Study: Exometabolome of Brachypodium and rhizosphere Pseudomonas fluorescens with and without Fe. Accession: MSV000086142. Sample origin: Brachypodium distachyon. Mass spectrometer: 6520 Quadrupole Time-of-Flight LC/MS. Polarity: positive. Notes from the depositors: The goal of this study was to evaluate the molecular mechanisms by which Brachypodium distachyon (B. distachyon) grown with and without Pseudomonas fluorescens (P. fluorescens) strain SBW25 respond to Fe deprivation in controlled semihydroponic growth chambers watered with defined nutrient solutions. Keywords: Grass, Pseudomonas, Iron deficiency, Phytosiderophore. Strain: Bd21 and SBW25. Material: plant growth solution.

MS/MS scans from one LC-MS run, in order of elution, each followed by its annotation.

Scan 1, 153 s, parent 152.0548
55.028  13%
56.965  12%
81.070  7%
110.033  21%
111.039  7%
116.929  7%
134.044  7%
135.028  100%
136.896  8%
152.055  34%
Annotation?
The ion is C5H6N5O+. Class: Imidazopyrimidines.
Peaks:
  55.028 = C2H3N2+
  134.044 = C5H4N5+
  135.028 = C5H3N4O+
  152.055 = precursor

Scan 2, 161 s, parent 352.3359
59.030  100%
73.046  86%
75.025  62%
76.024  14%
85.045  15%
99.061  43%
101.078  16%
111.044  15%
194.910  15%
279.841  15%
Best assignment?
No annotation.

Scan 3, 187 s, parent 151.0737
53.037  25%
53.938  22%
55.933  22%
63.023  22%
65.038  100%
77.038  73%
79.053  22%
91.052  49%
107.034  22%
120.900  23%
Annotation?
The ion is C9H11O2+.
Peaks:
  53.037 = C4H5+
  63.023 = C5H3+
  65.038 = C5H5+
  77.038 = C6H5+
  79.053 = C6H7+

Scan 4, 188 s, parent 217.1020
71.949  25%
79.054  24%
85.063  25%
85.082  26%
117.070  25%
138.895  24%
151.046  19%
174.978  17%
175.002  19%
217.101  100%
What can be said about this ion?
Unknown.

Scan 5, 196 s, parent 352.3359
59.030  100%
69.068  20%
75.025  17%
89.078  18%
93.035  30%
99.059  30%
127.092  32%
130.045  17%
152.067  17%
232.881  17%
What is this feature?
No annotation.

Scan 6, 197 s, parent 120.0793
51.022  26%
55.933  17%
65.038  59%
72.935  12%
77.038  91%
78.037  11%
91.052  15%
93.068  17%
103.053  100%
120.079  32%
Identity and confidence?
The ion is C8H10N+.
Peaks:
  51.022 = C4H3+
  65.038 = C5H5+
  77.038 = C6H5+
  103.053 = C8H7+
  120.079 = precursor

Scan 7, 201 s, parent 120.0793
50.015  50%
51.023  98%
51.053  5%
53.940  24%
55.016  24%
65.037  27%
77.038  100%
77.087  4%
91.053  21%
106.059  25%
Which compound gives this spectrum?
The ion is C8H10N+. Class: Benzene and substituted derivatives.
Peaks:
  50.015 = C4H2+•
  51.023 = C4H3+
  65.037 = C5H5+
  77.038 = C6H5+
  91.053 = C7H7+

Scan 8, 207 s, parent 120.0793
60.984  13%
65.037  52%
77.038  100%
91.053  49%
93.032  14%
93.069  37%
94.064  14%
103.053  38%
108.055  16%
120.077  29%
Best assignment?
The ion is C8H10N+.
Peaks:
  65.037 = C5H5+
  77.038 = C6H5+
  91.053 = C7H7+
  93.069 = C7H9+
  94.064 = C6H8N+
  103.053 = C8H7+

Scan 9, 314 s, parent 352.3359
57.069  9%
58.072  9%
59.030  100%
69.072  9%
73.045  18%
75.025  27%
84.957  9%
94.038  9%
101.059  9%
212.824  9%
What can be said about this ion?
Unassigned.

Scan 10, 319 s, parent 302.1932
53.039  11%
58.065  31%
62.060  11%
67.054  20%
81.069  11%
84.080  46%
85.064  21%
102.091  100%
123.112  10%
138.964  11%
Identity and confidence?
C15H28NO5+; most likely C15H27NO5 as [M+H]+. No structure assigned.
Ranked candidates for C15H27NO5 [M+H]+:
  CC1(C)CC(OC(=O)CCC(=O)O)CC(C)(C)N1CCO: 0.30
  COC(=O)C1(OC(C)=O)CC(C)(C)N(CCO)C(C)(C)C1: 0.04
  something else: 0.66
Peaks:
  53.039 = C4H5+
  58.065 = C3H8N+
  62.060 = C2H8NO+
  67.054 = C5H7+
  81.069 = C6H9+
  84.080 = C5H10N+
  85.064 = C5H9O+
  102.091 = C5H12NO+

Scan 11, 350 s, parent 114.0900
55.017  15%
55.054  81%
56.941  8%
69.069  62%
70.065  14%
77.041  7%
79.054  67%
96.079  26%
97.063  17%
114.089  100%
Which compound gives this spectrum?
The ion is C6H12NO+.
Peaks:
  55.017 = C3H3O+
  55.054 = C4H7+
  69.069 = C5H9+
  70.065 = C4H8N+
  79.054 = C6H7+
  96.079 = C6H10N+
  97.063 = C6H9O+
  114.089 = precursor

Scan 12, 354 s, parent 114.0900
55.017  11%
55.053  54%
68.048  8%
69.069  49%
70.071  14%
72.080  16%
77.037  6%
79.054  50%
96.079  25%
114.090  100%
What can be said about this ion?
The ion is C6H12NO+.
Peaks:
  55.017 = C3H3O+
  55.053 = C4H7+
  68.048 = C4H6N+
  69.069 = C5H9+
  72.080 = C4H10N+
  79.054 = C6H7+
  96.079 = C6H10N+
  114.090 = precursor

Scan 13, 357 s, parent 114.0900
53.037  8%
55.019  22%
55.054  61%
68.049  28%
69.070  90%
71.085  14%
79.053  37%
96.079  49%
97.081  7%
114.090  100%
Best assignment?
The ion is C6H12NO+.
Peaks:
  53.037 = C4H5+
  55.054 = C4H7+
  68.049 = C4H6N+
  69.070 = C5H9+
  71.085 = C5H11+
  79.053 = C6H7+
  96.079 = C6H10N+
  114.090 = precursor

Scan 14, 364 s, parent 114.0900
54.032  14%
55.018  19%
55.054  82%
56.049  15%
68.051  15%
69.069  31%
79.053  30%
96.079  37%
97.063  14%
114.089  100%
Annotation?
The ion is C6H12NO+.
Peaks:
  54.032 = C3H4N+
  55.018 = C3H3O+
  55.054 = C4H7+
  56.049 = C3H6N+
  69.069 = C5H9+
  79.053 = C6H7+
  96.079 = C6H10N+
  114.089 = precursor

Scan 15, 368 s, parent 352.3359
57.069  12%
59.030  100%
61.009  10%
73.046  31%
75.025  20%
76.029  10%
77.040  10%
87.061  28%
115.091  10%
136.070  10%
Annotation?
No annotation.

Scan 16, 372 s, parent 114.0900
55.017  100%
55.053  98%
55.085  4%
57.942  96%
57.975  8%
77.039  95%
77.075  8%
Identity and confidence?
The ion is C6H12NO+.
Peaks:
  55.017 = C3H3O+
  55.053 = C4H7+

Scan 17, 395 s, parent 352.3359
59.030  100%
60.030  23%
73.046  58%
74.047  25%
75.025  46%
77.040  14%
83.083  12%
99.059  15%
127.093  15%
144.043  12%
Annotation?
No annotation.

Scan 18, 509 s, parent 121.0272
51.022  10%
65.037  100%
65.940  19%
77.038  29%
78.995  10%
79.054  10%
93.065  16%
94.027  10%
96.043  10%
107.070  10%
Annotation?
The ion is C7H5O2+.
Ranked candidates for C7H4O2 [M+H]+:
  6-oxocyclohexa-1,3,4-triene-1-carbaldehyde, O=CC1=CC=C=CC1=O: 0.25
  2-hydroxybicyclo[2.2.1]hepta-1,3,5-trien-7-one, O=C1C2=CC(O)=C1C=C2: 0.07
  something else: 0.68
Peaks:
  51.022 = C4H3+
  65.037 = C5H5+
  77.038 = C6H5+

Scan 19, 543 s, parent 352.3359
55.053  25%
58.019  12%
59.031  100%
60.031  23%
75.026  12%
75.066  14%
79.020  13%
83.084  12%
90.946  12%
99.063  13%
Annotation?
Unassigned.

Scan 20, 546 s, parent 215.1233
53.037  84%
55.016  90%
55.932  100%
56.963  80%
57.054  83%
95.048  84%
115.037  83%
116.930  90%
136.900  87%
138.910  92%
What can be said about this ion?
Not annotated.

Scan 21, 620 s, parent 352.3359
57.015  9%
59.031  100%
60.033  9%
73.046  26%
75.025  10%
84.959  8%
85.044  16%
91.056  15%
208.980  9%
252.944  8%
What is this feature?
Not annotated.

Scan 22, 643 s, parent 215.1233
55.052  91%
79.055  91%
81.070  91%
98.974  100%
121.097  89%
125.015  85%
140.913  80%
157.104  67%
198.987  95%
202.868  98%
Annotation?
No confident match or formula.

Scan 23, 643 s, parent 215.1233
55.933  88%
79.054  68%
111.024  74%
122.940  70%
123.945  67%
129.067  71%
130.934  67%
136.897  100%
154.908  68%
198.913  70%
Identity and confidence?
No annotation.

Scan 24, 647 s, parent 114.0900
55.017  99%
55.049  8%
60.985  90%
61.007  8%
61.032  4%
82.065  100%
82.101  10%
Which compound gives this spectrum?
The ion is C6H12NO+.
Ranked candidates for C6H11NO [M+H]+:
  5,5-dimethyl-1-pyrroline N-oxide, CC1(C)CCC=[N+]1[O-]: 0.11
  5-methoxy-2,3,4,5-tetrahydropyridine, COC1C=NCCC1: 0.03
  something else: 0.86
Peaks:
  55.017 = C3H3O+
  82.065 = C5H8N+

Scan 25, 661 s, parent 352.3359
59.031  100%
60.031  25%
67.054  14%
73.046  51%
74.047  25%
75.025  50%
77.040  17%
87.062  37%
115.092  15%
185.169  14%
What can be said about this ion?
Unknown.

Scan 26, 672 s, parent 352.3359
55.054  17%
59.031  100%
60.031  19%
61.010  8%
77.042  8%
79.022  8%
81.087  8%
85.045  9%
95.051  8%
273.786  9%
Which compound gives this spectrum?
No annotation.

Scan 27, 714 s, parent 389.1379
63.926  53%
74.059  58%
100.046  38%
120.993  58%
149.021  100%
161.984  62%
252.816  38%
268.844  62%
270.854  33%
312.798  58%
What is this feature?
Not annotated.

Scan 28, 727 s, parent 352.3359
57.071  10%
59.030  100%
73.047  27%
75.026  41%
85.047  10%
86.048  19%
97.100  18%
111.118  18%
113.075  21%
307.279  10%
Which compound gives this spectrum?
Unassigned.

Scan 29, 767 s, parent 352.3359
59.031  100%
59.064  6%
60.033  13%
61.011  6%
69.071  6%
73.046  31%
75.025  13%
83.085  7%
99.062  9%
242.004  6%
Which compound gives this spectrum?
Unassigned.

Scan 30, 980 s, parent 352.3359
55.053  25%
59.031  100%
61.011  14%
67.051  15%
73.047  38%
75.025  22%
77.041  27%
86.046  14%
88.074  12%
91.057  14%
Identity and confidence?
Unknown.
